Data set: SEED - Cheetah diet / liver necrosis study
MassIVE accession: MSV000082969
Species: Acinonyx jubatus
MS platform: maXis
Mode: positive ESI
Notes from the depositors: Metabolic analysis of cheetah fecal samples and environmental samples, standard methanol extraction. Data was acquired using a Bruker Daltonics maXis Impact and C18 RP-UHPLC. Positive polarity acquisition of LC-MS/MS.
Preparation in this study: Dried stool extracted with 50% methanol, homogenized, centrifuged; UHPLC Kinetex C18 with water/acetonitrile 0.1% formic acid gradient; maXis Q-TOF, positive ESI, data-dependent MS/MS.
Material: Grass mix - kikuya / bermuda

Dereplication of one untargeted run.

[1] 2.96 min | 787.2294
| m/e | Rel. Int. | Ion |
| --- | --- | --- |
| 313.0708 | 29 | C17H13O6+ |
| 343.0817 | 100 | C18H15O7+ |
| 367.0822 | 48 | C20H15O7+ |
| 397.0929 | 30 | C21H17O8+ |
| 409.0912 | 26 | C22H17O8+ |
| 427.1033 | 48 | C22H19O9+ |
| 445.1143 | 54 | C22H21O10+ |
| 505.1351 | 30 | C24H25O12+ |
| 607.1674 | 25 | C28H31O15+ |
| 625.1761 | 38 | C28H33O16+ |
Interpretation: Likely formula C34H42O21 ([M+H]+, ion C34H43O21+).

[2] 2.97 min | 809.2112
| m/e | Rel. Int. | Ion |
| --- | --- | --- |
| 367.0791 | 5 | C18H16NaO7+ |
| 409.1922 | 5 |  |
| 425.0766 | 11 | C11H21O17+ |
| 467.0919 | 5 |  |
| 629.1480 | 7 | C28H30NaO15+ |
| 647.1564 | 30 | C28H32NaO16+ |
| 648.1590 | 11 |  |
| 689.1671 | 7 | C30H34NaO17+ |
| 779.6231 | 6 |  |
| 809.2104 | 100 | C34H42NaO21+ precursor |
Interpretation: Composition C34H42NaO21+; not identified further.

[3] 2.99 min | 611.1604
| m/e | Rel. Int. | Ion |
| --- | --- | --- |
| 299.0557 | 68 | C16H11O6+ |
| 300.0589 | 13 |  |
| 329.0656 | 100 | C17H13O7+ |
| 330.0694 | 20 |  |
| 353.0663 | 61 | C19H13O7+ |
| 354.0702 | 14 |  |
| 383.0760 | 34 | C20H15O8+ |
| 395.0768 | 38 |  |
| 413.0875 | 33 | C21H17O9+ |
| 431.0966 | 30 | C21H19O10+ |
Interpretation: Composition C27H31O16+; not identified further. Likely class: Flavonoids.

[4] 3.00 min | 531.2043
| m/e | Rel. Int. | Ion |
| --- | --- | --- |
| 140.0664 | 8 |  |
| 177.0553 | 4 |  |
| 185.0448 | 4 |  |
| 201.0371 | 33 | C6H10NaO6+ |
| 202.0399 | 4 |  |
| 203.0508 | 16 |  |
| 207.0667 | 4 |  |
| 369.1519 | 100 | C16H26NaO8+ |
| 370.1552 | 19 |  |
| 531.2057 | 30 | C22H36NaO13+ precursor |
Interpretation: Likely formula C22H36O13 ([M+Na]+, ion C22H36NaO13+).

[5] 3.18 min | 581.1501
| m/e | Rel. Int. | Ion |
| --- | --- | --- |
| 299.0551 | 68 | C16H11O6+ |
| 329.0660 | 100 | C17H13O7+ |
| 330.0692 | 18 |  |
| 353.0661 | 53 | C19H13O7+ |
| 354.0696 | 12 |  |
| 383.0768 | 22 | C20H15O8+ |
| 395.0765 | 31 |  |
| 413.0874 | 31 | C21H17O9+ |
| 431.0970 | 22 | C21H19O10+ |
| 449.1074 | 13 | C21H21O11+ |
Interpretation: Composition C26H29O15+; not identified further.

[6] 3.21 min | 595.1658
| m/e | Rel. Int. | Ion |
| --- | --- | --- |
| 299.0552 | 60 | C16H11O6+ |
| 329.0661 | 100 | C17H13O7+ |
| 330.0689 | 18 |  |
| 353.0660 | 56 | C19H13O7+ |
| 354.0694 | 14 |  |
| 383.0765 | 30 | C20H15O8+ |
| 395.0768 | 33 |  |
| 413.0863 | 33 | C21H17O9+ |
| 431.0970 | 32 | C21H19O10+ |
| 449.1077 | 27 | C21H21O11+ |
Interpretation: Composition C27H31O15+; not identified further. Likely class: Flavonoids.

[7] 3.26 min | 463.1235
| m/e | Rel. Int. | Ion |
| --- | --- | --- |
| 313.0708 | 100 | C17H13O6+ |
| 314.0745 | 21 |  |
| 339.0867 | 22 | C19H15O6+ |
| 343.0816 | 51 | C18H15O7+ |
| 344.0847 | 11 |  |
| 353.1023 | 19 | C20H17O6+ |
| 367.0811 | 25 | C20H15O7+ loss of C2H8O4 |
| 391.0816 | 12 | C22H15O7+ loss of H8O4 |
| 409.0919 | 12 | C22H17O8+ loss of 3 H2O |
| 427.1023 | 9 | C22H19O9+ loss of 2 H2O |
Interpretation: Composition C22H23O11+; not identified further.

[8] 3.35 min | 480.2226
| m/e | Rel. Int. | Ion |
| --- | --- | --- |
| 106.0416 | 7 |  |
| 121.0646 | 19 | C8H9O+ |
| 125.0586 | 10 |  |
| 149.0594 | 71 | C9H9O2+ |
| 150.0636 | 7 |  |
| 153.0908 | 26 | C9H13O2+ |
| 177.0547 | 56 | C10H9O3+ |
| 181.0858 | 47 | C10H13O3+ |
| 209.0808 | 100 | C11H13O4+ |
| 210.0861 | 17 |  |
Interpretation: Likely formula C24H30O9 ([M+NH4]+, ion C24H34NO9+).

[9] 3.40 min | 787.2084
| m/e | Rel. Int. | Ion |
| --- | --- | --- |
| 145.0293 | 8 | C9H5O2+ |
| 177.0547 | 100 | C10H9O3+ |
| 178.0585 | 12 |  |
| 299.0567 | 11 |  |
| 321.0984 | 8 |  |
| 329.0664 | 31 | C17H13O7+ |
| 353.0661 | 17 | C19H13O7+ |
| 413.0873 | 9 | C21H17O9+ |
| 431.0974 | 13 | C21H19O10+ |
| 449.1095 | 15 | C21H21O11+ |
Interpretation: [M+H]+ of C37H38O19: COc1cc(C=CC(=O)OCC2OC(OC3C(c4c(O)cc5oc(-c6ccc(O)c(O)c6)cc(=O)c5c4O)OC(CO)C(O)C3O)C(O)C(O)C2O)ccc1O, or an isomer much like it.
Chance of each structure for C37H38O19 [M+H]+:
- COc1cc(C=CC(=O)OCC2OC(OC3C(c4c(O)cc5oc(-c6ccc(O)c(O)c6)cc(=O)c5c4O)OC(CO)C(O)C3O)C(O)C(O)C2O)ccc1O (19%)
- 7-O-(6-feruoylglucosyl)isoorientin, COc1cc(C=CC(=O)OCC2OC(Oc3cc4oc(-c5ccc(O)c(O)c5)cc(=O)c4c(O)c3C3OC(CO)C(O)C(O)C3O)C(O)C(O)C2O)ccc1O (8%)
- not listed (73%)

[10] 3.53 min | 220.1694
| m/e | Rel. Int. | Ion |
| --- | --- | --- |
| 118.0645 | 54 | C8H8N+ |
| 132.0807 | 21 | C9H10N+ loss of C5H12O |
| 146.0971 | 15 | C10H12N+ loss of C4H10O |
| 160.1116 | 9 | C11H14N+ loss of C3H8O |
| 162.0910 | 30 | C10H12NO+ loss of C4H10 |
| 176.1074 | 25 | C11H14NO+ loss of C3H8 |
| 176.1438 | 100 | C12H18N+ loss of C2H4O |
| 177.1451 | 8 |  |
| 190.1224 | 13 | C12H16NO+ loss of C2H6 |
| 220.1698 | 92 | C14H22NO+ precursor |
Interpretation: Likely formula C14H21NO ([M+H]+, ion C14H22NO+).
Chance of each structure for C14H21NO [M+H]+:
- 4-(4-butylphenyl)morpholine, CCCCc1ccc(N2CCOCC2)cc1 (14%)
- 4-[4-(2-methylpropyl)phenyl]morpholine, CC(C)Cc1ccc(N2CCOCC2)cc1 (5%)
- 4-[3-(2-methylpropyl)phenyl]morpholine, CC(C)Cc1cccc(N2CCOCC2)c1 (4%)
- not listed (77%)

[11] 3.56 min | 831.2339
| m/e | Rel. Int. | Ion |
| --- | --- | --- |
| 175.0389 | 11 | C10H7O3+ |
| 207.0652 | 100 | C11H11O4+ |
| 208.0684 | 12 |  |
| 313.0711 | 10 | C17H13O6+ |
| 343.0814 | 36 | C18H15O7+ |
| 367.0818 | 15 | C20H15O7+ |
| 397.0924 | 10 | C21H17O8+ |
| 427.1025 | 11 | C22H19O9+ |
| 445.1129 | 20 | C22H21O10+ |
| 463.1235 | 22 | C22H23O11+ |
Interpretation: Likely formula C39H42O20 ([M+H]+, ion C39H43O20+).
Chance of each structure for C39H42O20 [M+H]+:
- 7-O-(6-sinapoylglucosyl)isoscoparin, COc1cc(-c2cc(=O)c3c(O)c(C4OC(CO)C(O)C(O)C4O)c(OC4OC(COC(=O)C=Cc5cc(OC)c(O)c(OC)c5)C(O)C(O)C4O)cc3o2)ccc1O (22%)
- COc1cc(-c2cc(=O)c3c(O)c(C4OC(CO)C(O)C(O)C4OC4OC(COC(=O)C=Cc5cc(OC)c(O)c(OC)c5)C(O)C(O)C4O)c(O)cc3o2)ccc1O (in silico) (12%)
- not listed (66%)

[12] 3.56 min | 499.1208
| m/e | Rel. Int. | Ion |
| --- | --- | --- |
| 327.0858 | 16 | C18H15O6+ |
| 349.0686 | 17 | C18H14NaO6+ |
| 357.0995 | 22 |  |
| 379.0781 | 13 | C19H16NaO7+ |
| 409.0903 | 25 | C20H18NaO8+ loss of C3H6O3 |
| 410.0913 | 14 |  |
| 463.0985 | 19 |  |
| 481.1091 | 68 | C23H22NaO10+ loss of H2O |
| 482.1091 | 14 |  |
| 499.1215 | 100 | C23H24NaO11+ precursor |
Interpretation: Composition C23H24NaO11+; not identified further.
